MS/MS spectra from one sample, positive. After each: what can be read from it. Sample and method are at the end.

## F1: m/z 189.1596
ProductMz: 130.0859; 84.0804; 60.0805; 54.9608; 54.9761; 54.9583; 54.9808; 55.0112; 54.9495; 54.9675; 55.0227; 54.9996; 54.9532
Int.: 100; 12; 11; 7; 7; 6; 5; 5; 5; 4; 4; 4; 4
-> Composition C9H21N2O2+; not identified further. Class: Carboxylic acids and derivatives. (p = 1.00). Observed at 55 s.
Assigned peaks: 130.0859 C6H12NO2+; 84.0804 C5H10N+; 60.0805 C3H10N+

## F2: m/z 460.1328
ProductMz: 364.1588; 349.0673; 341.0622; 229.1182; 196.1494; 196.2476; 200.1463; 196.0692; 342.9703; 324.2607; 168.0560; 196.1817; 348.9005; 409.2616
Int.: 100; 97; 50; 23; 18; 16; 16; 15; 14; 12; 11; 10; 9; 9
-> No confident match or formula. Observed at 60 s.

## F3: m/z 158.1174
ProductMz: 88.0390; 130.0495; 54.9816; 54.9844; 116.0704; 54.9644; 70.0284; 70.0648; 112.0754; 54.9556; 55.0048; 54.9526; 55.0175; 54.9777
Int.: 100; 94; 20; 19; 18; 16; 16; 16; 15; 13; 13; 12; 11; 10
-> Composition C8H16NO2+; not identified further. (p = 0.98). Observed at 62 s.
Assigned peaks: 116.0704 C5H10NO2+; 112.0754 C6H10NO+; 88.0390 C3H6NO2+; 70.0648 C4H8N+; 70.0284 C3H4NO+; 55.0175 C3H3O+

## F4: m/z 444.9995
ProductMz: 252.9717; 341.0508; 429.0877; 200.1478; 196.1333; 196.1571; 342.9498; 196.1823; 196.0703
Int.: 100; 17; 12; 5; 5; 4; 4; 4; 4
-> Unknown. Observed at 65 s.

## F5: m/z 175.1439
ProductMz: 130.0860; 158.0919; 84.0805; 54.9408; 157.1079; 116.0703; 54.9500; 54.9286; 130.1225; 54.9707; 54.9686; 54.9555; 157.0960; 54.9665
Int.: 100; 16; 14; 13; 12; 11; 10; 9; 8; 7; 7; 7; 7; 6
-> Likely formula C8H18N2O2 ([M+H]+, ion C8H19N2O2+). (p = 0.91). Observed at 76 s.
Assigned peaks: 130.1225 C7H16NO+; 130.0860 C6H12NO2+; 116.0703 C5H10NO2+; 84.0805 C5H10N+

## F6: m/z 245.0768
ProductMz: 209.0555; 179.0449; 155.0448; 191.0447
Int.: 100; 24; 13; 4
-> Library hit: Pseudouridine; C9H12N2O6; [M+H]+; O=c1[nH]cc(C2OC(CO)C(O)C2O)c(=O)[nH]1. Compound class: Nucleosides, nucleotides, and analogues / Nucleoside and nucleotide analogues. Observed at 77 s.
Assigned peaks: 209.0555 C9H9N2O4+; 191.0447 C9H7N2O3+; 179.0449 C8H7N2O3+; 155.0448 C6H7N2O3+

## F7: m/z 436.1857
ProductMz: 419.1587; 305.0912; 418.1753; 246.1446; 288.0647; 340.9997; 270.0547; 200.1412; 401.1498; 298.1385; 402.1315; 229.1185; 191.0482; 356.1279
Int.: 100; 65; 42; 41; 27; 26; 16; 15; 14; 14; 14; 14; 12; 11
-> Likely formula C16H29N5O7S ([M+H]+, ion C16H30N5O7S+). Class: Polypeptides. (p = 0.94). Observed at 120 s.
Assigned peaks: 419.1587 C16H27N4O7S+; 418.1753 C16H28N5O6S+; 356.1279 C15H22N3O5S+; 305.0912 C10H17N4O5S+; 298.1385 C13H20N3O5+; 288.0647 C10H14N3O5S+; 270.0547 C12H14O5S+•; 246.1446 C10H20N3O4+; 229.1185 C10H17N2O4+
Chance of each structure for C16H29N5O7S [M+H]+: CC(C)CC(NC(=O)C(CC(N)=O)NC(=O)C(CO)NC(=O)C(N)CS)C(=O)O (in silico), p=0.06; CCC(C)C(NC(=O)C(CC(N)=O)NC(=O)C(CO)NC(=O)C(N)CS)C(=O)O (in silico), p=0.04; not listed, p=0.90

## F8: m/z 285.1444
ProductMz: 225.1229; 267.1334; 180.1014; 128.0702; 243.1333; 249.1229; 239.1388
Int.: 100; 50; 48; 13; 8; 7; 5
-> Likely formula C13H20N2O5 ([M+H]+, ion C13H21N2O5+). Class: Carboxylic acids and derivatives. (p = 0.87). Observed at 124 s.
Assigned peaks: 267.1334 C13H19N2O4+; 249.1229 C13H17N2O3+; 243.1333 C11H19N2O4+; 239.1388 C12H19N2O3+; 225.1229 C11H17N2O3+; 180.1014 C10H14NO2+; 128.0702 C6H10NO2+

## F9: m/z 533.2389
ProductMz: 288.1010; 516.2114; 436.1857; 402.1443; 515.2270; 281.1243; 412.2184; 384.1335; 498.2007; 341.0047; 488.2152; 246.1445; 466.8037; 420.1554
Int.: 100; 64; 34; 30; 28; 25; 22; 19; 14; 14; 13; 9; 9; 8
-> Likely formula C21H36N6O8S ([M+H]+, ion C21H37N6O8S+). Class: Polypeptides. (p = 0.97). Observed at 146 s.
Assigned peaks: 516.2114 C21H34N5O8S+; 515.2270 C21H35N6O7S+; 498.2007 C21H32N5O7S+; 488.2152 C20H34N5O7S+; 436.1857 C16H30N5O7S+; 412.2184 C18H30N5O6+; 384.1335 C15H22N5O5S+; 281.1243 C12H17N4O4+; 246.1445 C10H20N3O4+

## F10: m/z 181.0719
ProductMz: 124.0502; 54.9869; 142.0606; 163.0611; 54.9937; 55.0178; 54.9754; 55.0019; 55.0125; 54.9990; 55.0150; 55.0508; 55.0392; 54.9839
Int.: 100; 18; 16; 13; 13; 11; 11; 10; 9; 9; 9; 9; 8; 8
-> Likely formula C7H8N4O2 ([M+H]+, ion C7H9N4O2+). (p = 0.98). Observed at 150 s.
Assigned peaks: 163.0611 C7H7N4O+; 142.0606 C5H8N3O2+; 124.0502 C5H6N3O+; 55.0178 C3H3O+
Chance of each structure for C7H8N4O2 [M+H]+: Theophylline, Cn1c(=O)c2[nH]cnc2n(C)c1=O, p=0.35; 1,9-dimethyl-7H-purine-6,8-dione, Cn1cnc2c([nH]c(=O)n2C)c1=O, p=0.11; Cn1c2ncnc-2c(O)n(C)c1=O, p=0.11; Paraxanthine, Cn1c(O)nc2ncn(C)c2c1=O, p=0.07; not listed, p=0.36

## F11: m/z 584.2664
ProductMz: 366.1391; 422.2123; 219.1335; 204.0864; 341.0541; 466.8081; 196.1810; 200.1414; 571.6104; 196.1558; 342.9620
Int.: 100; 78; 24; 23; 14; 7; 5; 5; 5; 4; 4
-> No confident match or formula. Observed at 153 s.

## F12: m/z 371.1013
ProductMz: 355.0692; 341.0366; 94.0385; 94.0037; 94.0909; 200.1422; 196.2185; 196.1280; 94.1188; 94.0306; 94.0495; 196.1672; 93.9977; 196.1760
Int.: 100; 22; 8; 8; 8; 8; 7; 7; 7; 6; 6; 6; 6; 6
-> No confident match or formula. Observed at 164 s.

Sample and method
Organism: Homo sapiens
Mass spectrometer: LTQ Orbitrap
Study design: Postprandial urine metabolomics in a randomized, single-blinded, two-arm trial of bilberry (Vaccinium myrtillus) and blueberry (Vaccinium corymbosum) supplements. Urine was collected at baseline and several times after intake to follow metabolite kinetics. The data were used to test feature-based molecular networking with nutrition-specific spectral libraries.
Run details: method: positive ionization, DDA, LTQ Orbitrap; material: urine; treatment: blueberry (Vaccinium corymbosum) supplement; time: 48 h
Study: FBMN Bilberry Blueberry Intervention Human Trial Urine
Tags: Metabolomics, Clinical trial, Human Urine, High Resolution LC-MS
